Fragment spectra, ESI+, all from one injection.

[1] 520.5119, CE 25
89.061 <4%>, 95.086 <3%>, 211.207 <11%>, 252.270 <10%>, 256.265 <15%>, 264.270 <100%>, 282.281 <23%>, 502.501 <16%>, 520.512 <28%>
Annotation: Level 3: Cer 18:1;O2/16:0 | C34H67NO3 | [M+H-H2O]+. Double-bond positions are not determined. Eluted at 12.2 min.
Peak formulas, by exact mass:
  m/z 520.512 C34H66NO2+ precursor
  m/z 502.501 C34H64NO+ loss of H2O
  m/z 282.281 C18H36NO+
  m/z 256.265 C16H34NO+
  m/z 252.270 C17H34N+
  m/z 211.207 C14H27O+

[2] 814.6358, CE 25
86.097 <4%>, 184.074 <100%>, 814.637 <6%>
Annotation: C46H89NO8P+; most likely C46H88NO8P as [M+H]+. No structure assigned. Class: Glycerophospholipids. (p = 0.96). Eluted at 11.6 min.
Peak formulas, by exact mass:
  m/z 814.637 C46H89NO8P+ precursor
  m/z 184.074 C5H15NO4P+
  m/z 86.097 C5H12N+

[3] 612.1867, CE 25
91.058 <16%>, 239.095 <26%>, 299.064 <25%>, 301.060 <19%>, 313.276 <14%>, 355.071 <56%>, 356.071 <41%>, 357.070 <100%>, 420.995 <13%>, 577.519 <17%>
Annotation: Unknown. Eluted at 12.0 min.

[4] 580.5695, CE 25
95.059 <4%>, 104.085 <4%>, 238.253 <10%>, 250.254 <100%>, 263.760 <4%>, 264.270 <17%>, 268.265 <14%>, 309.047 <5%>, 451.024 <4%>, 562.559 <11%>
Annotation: C37H74NO3+; most likely C37H73NO3 as [M+H]+. No structure assigned. Class: Sphingolipids. (p = 0.96). Eluted at 12.2 min.
Peak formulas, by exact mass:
  m/z 562.559 C37H72NO2+ loss of H2O
  m/z 268.265 C17H34NO+
  m/z 264.270 C18H34N+
  m/z 250.254 C17H32N+

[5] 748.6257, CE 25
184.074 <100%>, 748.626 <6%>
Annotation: C42H87NO7P+; most likely C42H86NO7P as [M+H]+. No structure assigned. Class: Glycerophospholipids. (p = 1.00). Eluted at 12.0 min.
Peak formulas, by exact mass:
  m/z 748.626 C42H87NO7P+ precursor
  m/z 184.074 C5H15NO4P+

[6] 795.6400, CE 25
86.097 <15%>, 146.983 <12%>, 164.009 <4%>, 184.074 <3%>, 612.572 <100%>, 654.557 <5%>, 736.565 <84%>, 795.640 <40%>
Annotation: C44H89N2NaO6P+; most likely C44H89N2O6P as [M+Na]+. No structure assigned. Class: Sphingolipids. (p = 0.93). Eluted at 11.9 min.
Peak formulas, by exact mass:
  m/z 795.640 C44H89N2NaO6P+ precursor
  m/z 612.572 C39H75NNaO2+
  m/z 146.983 C2H5NaO4P+
  m/z 86.097 C5H12N+

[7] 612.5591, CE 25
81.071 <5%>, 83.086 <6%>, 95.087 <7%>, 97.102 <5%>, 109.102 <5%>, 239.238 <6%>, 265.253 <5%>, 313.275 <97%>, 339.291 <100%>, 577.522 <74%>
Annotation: diacylglycerol; DG 16:0_18:1; C37H70O5; [M+NH4]+. Eluted at 12.5 min.
Peak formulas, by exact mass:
  m/z 577.522 C37H69O4+ loss of H2O + NH3
  m/z 239.238 C16H31O+
  m/z 109.102 C8H13+
  m/z 97.102 C7H13+
  m/z 95.087 C7H11+
  m/z 83.086 C6H11+
  m/z 81.071 C6H9+

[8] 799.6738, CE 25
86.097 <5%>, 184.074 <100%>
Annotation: [M+H]+ of SM 41:2;O2, C46H91N2O6P. (p = 0.97). Eluted at 11.8 min.
Peak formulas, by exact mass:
  m/z 184.074 C5H15NO4P+
  m/z 86.097 C5H12N+

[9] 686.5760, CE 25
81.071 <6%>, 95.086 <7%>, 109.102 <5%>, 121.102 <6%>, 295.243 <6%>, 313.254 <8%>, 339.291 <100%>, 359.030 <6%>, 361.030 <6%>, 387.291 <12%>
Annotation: Lipid: DG 18:1_22:5 (C43H72O5, [M+NH4]+). Eluted at 11.7 min.
Peak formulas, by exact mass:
  m/z 121.102 C9H13+
  m/z 109.102 C8H13+
  m/z 95.086 C7H11+
  m/z 81.071 C6H9+

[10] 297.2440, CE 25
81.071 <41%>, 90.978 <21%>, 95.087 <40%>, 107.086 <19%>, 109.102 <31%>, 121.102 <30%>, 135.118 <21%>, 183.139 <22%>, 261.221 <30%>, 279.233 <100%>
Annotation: Ion formula C18H33O3+; adduct and structure open. (p = 1.00). Eluted at 12.3 min.
Peak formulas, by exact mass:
  m/z 279.233 C18H31O2+ loss of H2O
  m/z 183.139 C11H19O2+
  m/z 135.118 C10H15+
  m/z 121.102 C9H13+
  m/z 109.102 C8H13+
  m/z 107.086 C8H11+
  m/z 95.087 C7H11+
  m/z 81.071 C6H9+

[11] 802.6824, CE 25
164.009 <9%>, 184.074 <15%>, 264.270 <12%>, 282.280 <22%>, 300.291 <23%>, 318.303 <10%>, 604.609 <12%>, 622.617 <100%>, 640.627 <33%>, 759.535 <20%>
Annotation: C46H92NO9+; most likely C46H91NO9 as [M+H]+. No structure assigned. (p = 0.92). Eluted at 12.3 min.
Peak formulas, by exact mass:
  m/z 640.627 C40H82NO4+
  m/z 622.617 C40H80NO3+
  m/z 604.609 C40H78NO2+
  m/z 318.303 C18H40NO3+
  m/z 184.074 C9H12O4+•

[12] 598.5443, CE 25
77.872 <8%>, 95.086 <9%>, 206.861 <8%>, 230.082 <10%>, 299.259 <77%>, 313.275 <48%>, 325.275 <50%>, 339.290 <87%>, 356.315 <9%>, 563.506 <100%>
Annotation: Level 3: DG 33:1 | C36H68O5 | [M+NH4]+. Eluted at 11.9 min.
Peak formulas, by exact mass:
  m/z 313.275 C19H37O3+
  m/z 95.086 C7H11+

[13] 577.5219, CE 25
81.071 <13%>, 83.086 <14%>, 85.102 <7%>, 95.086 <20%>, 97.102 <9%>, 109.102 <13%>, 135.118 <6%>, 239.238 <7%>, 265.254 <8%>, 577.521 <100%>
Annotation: Ion formula C37H69O4+; adduct and structure open. Class: Glycerolipids. (p = 1.00). Eluted at 12.4 min.
Peak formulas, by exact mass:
  m/z 577.521 C37H69O4+ precursor
  m/z 135.118 C10H15+
  m/z 109.102 C8H13+
  m/z 97.102 C7H13+
  m/z 95.086 C7H11+
  m/z 85.102 C6H13+
  m/z 83.086 C6H11+
  m/z 81.071 C6H9+

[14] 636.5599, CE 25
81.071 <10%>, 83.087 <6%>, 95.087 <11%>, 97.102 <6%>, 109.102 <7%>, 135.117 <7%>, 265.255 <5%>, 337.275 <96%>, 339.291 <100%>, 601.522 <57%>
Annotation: Head-group and chain ions give diacylglycerol: DG 18:1_18:2, C39H70O5, [M+NH4]+. Eluted at 11.6 min.
Peak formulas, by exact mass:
  m/z 601.522 C39H69O4+ loss of H2O + NH3
  m/z 265.255 C18H33O+
  m/z 135.117 C10H15+
  m/z 109.102 C8H13+
  m/z 97.102 C7H13+
  m/z 95.087 C7H11+
  m/z 83.087 C6H11+
  m/z 81.071 C6H9+

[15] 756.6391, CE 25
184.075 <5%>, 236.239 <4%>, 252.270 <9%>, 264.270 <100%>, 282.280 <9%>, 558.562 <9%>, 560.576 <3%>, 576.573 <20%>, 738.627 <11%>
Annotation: Head-group and chain ions give hexosylceramide: HexCer 18:1;O2/20:0, C44H85NO8, [M+H]+. Eluted at 11.8 min.
Peak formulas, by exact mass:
  m/z 252.270 C17H34N+
  m/z 236.239 C16H30N+

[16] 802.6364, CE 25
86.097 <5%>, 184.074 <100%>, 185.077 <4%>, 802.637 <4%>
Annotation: Level 3: PC 37:1 | C45H88NO8P | [M+H]+. Only the total of carbons and double bonds is known. Eluted at 11.9 min.
Peak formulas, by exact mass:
  m/z 802.637 C45H89NO8P+ precursor
  m/z 184.074 C5H15NO4P+
  m/z 86.097 C5H12N+

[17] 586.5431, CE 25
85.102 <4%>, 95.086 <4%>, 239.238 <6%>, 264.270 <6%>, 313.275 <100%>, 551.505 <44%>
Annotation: Fragments are those of a diacylglycerol. Mass fits DG 16:0_16:0, C35H68O5, as [M+NH4]+. Eluted at 12.5 min.
Peak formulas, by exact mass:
  m/z 264.270 C18H34N+
  m/z 239.238 C16H31O+

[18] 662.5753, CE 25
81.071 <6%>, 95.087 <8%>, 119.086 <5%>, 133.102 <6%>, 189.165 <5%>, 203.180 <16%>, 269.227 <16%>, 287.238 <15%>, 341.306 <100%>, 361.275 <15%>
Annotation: [M+NH4]+ of DG 18:0_20:4, C41H72O5 (rule-based lipid annotation). Eluted at 12.5 min.
Peak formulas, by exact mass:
  m/z 203.180 C15H23+
  m/z 189.165 C14H21+
  m/z 133.102 C10H13+
  m/z 119.086 C9H11+
  m/z 95.087 C7H11+
  m/z 81.071 C6H9+

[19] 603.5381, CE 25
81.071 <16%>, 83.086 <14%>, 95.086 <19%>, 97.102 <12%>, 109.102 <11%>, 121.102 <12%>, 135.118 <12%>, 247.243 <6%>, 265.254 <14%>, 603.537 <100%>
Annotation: Ion formula C39H71O4+; adduct and structure open. Class: Glycerolipids. (p = 1.00). Eluted at 12.5 min.
Peak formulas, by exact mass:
  m/z 603.537 C39H71O4+ precursor
  m/z 135.118 C10H15+
  m/z 121.102 C9H13+
  m/z 109.102 C8H13+
  m/z 97.102 C7H13+
  m/z 95.086 C7H11+
  m/z 83.086 C6H11+
  m/z 81.071 C6H9+

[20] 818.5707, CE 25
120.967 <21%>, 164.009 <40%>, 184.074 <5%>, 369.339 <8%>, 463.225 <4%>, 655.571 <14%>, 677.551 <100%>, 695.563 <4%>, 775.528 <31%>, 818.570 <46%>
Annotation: [M+Na]+ of PE 40:4, C45H82NO8P. (p = 0.95). Eluted at 11.7 min.
Peak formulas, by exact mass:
  m/z 818.570 C45H82NNaO8P+ precursor
  m/z 677.551 C43H74NaO4+
  m/z 369.339 C23H45O3+
  m/z 164.009 C2H8NNaO4P+

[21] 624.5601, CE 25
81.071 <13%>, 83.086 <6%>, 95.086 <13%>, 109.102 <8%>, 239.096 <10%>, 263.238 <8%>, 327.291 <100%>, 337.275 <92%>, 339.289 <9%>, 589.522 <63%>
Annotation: [M+NH4]+ of DG 17:0_18:2, C38H70O5 (rule-based lipid annotation). Chain lengths come from the fragments; sn-positions and double-bond positions are open. Eluted at 12.1 min.
Peak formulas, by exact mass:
  m/z 589.522 C38H69O4+ loss of H2O + NH3
  m/z 109.102 C8H13+
  m/z 95.086 C7H11+
  m/z 83.086 C6H11+
  m/z 81.071 C6H9+

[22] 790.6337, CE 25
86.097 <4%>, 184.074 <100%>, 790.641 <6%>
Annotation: Lipid: PC 36:0 (C44H88NO8P, [M+H]+). Eluted at 12.3 min.
Peak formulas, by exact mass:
  m/z 790.641 C44H89NO8P+ precursor
  m/z 184.074 C5H15NO4P+

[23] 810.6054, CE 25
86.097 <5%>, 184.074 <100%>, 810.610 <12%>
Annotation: PC 38:4, C46H84NO8P, [M+H]+; phosphatidylcholine by its class-specific fragments. Eluted at 12.0 min.
Peak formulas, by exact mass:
  m/z 810.610 C46H85NO8P+ precursor
  m/z 184.074 C5H15NO4P+
  m/z 86.097 C5H12N+

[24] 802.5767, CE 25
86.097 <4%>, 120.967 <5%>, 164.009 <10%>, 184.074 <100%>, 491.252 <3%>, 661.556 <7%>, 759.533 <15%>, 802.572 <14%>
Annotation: Ion formula C45H82NNaO7P+; adduct and structure open. Class: Glycerophospholipids. Another ion of the same compound would help confirm this. (p = 0.96). Eluted at 11.9 min.
Peak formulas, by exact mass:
  m/z 802.572 C45H82NNaO7P+ precursor
  m/z 661.556 C43H74NaO3+
  m/z 164.009 C2H8NNaO4P+

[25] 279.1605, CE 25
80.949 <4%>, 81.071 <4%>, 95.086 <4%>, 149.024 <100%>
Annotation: Ion formula C16H23O4+; adduct and structure open. Class: Benzene and substituted derivatives. (p = 1.00). Eluted at 12.1 min.
Peak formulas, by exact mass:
  m/z 149.024 C8H5O3+

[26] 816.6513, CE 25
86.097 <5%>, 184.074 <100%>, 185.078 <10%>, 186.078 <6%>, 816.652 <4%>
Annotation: Level 3: PC 38:1 | C46H90NO8P | [M+H]+. Eluted at 12.4 min.
Peak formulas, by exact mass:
  m/z 816.652 C46H91NO8P+ precursor
  m/z 184.074 C5H15NO4P+
  m/z 86.097 C5H12N+

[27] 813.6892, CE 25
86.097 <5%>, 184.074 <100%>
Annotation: [M+H]+ of SM 42:2;O2, C47H93N2O6P. (p = 0.98). Eluted at 12.4 min.
Peak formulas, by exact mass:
  m/z 184.074 C5H15NO4P+
  m/z 86.097 C5H12N+

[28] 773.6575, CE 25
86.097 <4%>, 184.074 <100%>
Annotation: [M+H]+ of SM 39:1;O2, C44H89N2O6P. (p = 0.97). Eluted at 12.0 min.
Peak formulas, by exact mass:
  m/z 184.074 C5H15NO4P+
  m/z 86.097 C5H12N+

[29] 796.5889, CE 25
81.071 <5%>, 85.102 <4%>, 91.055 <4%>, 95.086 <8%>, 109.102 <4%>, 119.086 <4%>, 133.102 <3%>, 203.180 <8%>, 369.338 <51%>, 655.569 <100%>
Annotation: PE 40:4, C45H82NO8P, [M+H]+; phosphatidylethanolamine by its class-specific fragments. Sum composition; the individual chains are not resolved. Eluted at 11.7 min.
Peak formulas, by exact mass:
  m/z 203.180 C15H23+
  m/z 119.086 C9H11+
  m/z 95.086 C7H11+
  m/z 91.055 C7H7+
  m/z 81.071 C6H9+

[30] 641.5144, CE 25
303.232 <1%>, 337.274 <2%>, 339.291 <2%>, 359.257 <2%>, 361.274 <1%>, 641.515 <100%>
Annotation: C39H70NaO5+; most likely C39H70O5 as [M+Na]+. No structure assigned. Class: Glycerolipids. (p = 0.97). Eluted at 11.6 min.
Peak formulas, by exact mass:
  m/z 641.515 C39H70NaO5+ precursor
  m/z 361.274 C21H38NaO3+
  m/z 339.291 C21H39O3+
  m/z 337.274 C19H38NaO3+
  m/z 303.232 C18H32NaO2+

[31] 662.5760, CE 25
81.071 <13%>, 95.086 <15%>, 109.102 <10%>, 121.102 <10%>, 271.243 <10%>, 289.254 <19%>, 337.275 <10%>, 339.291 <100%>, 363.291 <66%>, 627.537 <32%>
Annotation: Lipid: DG 18:1_20:3 (C41H72O5, [M+NH4]+). Eluted at 11.9 min.
Peak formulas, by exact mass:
  m/z 121.102 C9H13+
  m/z 109.102 C8H13+
  m/z 95.086 C7H11+
  m/z 81.071 C6H9+

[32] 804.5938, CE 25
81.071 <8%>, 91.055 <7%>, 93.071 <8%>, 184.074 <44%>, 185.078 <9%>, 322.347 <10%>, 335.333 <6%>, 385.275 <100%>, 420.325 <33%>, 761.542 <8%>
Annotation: Ion formula C47H83NO7P+; adduct and structure open. Class: Glycerophospholipids. (p = 1.00). Eluted at 11.9 min.
Peak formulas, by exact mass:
  m/z 385.275 C18H42O6P+
  m/z 335.333 C23H43O+
  m/z 184.074 C5H15NO4P+
  m/z 93.071 C7H9+
  m/z 91.055 C7H7+
  m/z 81.071 C6H9+

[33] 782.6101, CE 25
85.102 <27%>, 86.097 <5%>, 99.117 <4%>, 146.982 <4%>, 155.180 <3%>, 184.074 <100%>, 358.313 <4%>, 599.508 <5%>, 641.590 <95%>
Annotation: Ion formula C45H85NO7P+; adduct and structure open. Class: Glycerophospholipids. (p = 0.91). Eluted at 12.1 min.
Peak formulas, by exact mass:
  m/z 641.590 C43H77O3+
  m/z 599.508 C39H67O4+
  m/z 358.313 C24H40NO+
  m/z 184.074 C5H15NO4P+
  m/z 86.097 C5H12N+
  m/z 85.102 C6H13+

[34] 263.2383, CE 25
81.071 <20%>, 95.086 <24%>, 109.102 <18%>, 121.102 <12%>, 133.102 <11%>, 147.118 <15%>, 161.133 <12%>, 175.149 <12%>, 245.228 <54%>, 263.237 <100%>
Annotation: No annotation. Eluted at 11.7 min.

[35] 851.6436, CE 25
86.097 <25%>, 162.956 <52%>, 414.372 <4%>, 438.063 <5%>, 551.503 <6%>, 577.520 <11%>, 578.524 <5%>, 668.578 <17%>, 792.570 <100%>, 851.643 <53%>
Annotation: [M+K]+ of SM 42:2;O2, C47H93N2O6P. Another ion of the same compound would help confirm this. (p = 0.93). Eluted at 12.4 min.
Peak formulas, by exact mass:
  m/z 851.643 C47H93KN2O6P+ precursor
  m/z 792.570 C44H84KNO6P+ loss of C3H9N
  m/z 162.956 C2H5KO4P+
  m/z 86.097 C5H12N+

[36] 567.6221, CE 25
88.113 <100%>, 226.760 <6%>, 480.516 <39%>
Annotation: No annotation. Eluted at 12.1 min.

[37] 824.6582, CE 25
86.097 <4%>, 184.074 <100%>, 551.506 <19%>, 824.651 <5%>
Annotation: [M+H]+ of PC O-40:4, C48H90NO7P (rule-based lipid annotation). Only the total of carbons and double bonds is known. Eluted at 12.1 min.
Peak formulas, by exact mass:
  m/z 824.651 C48H91NO7P+ precursor
  m/z 551.506 C35H67O4+
  m/z 184.074 C5H15NO4P+
  m/z 86.097 C5H12N+

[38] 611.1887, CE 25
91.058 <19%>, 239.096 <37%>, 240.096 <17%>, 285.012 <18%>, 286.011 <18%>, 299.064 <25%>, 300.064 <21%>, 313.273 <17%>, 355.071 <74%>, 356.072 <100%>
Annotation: Unassigned. Eluted at 12.0 min.

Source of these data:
Source: Mus musculus
Instrument: Thermo Q Exactive Plus Orbitrap
Study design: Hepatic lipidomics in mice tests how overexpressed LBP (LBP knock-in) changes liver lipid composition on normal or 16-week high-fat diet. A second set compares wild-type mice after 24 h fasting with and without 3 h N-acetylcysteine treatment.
Time: 16 weeks
Material: liver
Treatment: high-fat diet
Genotype: wild type
Method: positive mode, reversed phase C18
Study: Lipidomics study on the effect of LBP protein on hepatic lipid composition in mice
